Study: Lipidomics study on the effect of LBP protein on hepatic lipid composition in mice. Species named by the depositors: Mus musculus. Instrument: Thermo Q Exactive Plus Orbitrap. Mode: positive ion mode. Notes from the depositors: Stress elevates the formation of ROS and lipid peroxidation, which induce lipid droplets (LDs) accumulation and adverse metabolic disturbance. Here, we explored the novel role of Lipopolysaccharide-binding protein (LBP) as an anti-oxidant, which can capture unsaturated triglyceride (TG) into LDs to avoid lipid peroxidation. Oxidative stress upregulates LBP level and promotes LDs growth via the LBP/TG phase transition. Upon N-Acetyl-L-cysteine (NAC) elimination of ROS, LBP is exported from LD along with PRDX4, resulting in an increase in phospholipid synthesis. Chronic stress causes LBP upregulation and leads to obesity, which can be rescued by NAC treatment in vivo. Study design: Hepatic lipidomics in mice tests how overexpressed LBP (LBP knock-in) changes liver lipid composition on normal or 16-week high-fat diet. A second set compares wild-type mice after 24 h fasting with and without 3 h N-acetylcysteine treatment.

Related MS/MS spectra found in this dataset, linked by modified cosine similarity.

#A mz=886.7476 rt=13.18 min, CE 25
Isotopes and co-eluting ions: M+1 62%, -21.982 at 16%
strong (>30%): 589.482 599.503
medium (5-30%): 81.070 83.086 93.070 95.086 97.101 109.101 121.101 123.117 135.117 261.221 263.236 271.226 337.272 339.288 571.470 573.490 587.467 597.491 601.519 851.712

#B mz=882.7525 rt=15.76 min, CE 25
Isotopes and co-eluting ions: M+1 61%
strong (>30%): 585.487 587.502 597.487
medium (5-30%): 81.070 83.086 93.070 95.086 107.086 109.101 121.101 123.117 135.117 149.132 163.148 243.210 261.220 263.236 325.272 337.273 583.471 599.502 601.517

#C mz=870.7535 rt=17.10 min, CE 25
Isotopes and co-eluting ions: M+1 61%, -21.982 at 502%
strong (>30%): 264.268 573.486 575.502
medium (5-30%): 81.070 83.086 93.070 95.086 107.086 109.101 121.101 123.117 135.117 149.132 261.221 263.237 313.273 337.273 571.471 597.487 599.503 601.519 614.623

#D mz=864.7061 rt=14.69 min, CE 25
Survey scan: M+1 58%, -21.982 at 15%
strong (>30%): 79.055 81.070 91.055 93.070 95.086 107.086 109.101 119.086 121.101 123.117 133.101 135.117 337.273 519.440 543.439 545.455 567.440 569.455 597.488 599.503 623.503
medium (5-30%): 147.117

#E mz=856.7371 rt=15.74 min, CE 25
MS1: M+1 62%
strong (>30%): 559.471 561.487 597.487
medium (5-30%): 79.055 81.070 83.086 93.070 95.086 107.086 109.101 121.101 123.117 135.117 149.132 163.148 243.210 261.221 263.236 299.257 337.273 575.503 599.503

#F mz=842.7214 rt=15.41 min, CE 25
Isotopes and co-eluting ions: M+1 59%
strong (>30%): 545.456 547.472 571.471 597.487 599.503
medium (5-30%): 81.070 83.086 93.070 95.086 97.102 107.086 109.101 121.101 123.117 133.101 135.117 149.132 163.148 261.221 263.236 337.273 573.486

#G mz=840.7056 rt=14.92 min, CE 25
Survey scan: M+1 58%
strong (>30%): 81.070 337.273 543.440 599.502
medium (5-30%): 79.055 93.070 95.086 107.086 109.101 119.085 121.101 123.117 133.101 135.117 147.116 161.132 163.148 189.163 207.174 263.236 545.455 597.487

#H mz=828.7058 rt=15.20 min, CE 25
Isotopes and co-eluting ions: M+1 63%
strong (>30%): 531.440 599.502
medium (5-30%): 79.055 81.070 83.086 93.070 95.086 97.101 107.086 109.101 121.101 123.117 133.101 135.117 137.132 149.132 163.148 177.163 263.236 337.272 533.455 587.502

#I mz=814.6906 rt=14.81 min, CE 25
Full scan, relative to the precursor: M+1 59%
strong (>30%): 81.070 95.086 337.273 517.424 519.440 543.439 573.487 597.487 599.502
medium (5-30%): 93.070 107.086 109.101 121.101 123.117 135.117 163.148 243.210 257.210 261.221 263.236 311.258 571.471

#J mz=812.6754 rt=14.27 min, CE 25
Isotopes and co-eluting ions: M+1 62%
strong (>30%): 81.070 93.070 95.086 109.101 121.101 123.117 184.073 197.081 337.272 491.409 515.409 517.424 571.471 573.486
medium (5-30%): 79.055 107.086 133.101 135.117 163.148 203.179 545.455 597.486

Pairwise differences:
B vs E: delta m/z 26.015, +C2H2
E vs I: delta m/z 42.047, +C3H6
E vs F: delta m/z 14.016, +CH2
B vs C: delta m/z 11.999, +C
D vs I: delta m/z 50.016, +C4H2
F vs H: delta m/z 14.016, +CH2
F vs G: delta m/z 2.016, +H2
A vs F: delta m/z 44.026, +C2H4O
D vs J: delta m/z 52.031, +C4H4

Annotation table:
E: triacylglycerol; TG 51:5; C54H94O6; [M+NH4]+.
B: triacylglycerol; TG 53:6; C56H96O6; [M+NH4]+.
I: [M+NH4]+ of TG 48:5, C51H88O6 (rule-based lipid annotation).
F: Lipid: TG 50:5 (C53H92O6, [M+NH4]+).
C: Composition C55H100NO6+; not identified further. Likely class: Glycerolipids.
D: triacylglycerol; TG 52:8; C55H90O6; [M+NH4]+.
H: [M+NH4]+ of TG 49:5, C52H90O6 (rule-based lipid annotation).
G: Lipid: TG 50:6 (C53H90O6, [M+NH4]+).
A: Best ion formula, uncertain: C55H100NO7+.
J: [M+NH4]+ of TG 48:6, C51H86O6 (rule-based lipid annotation).
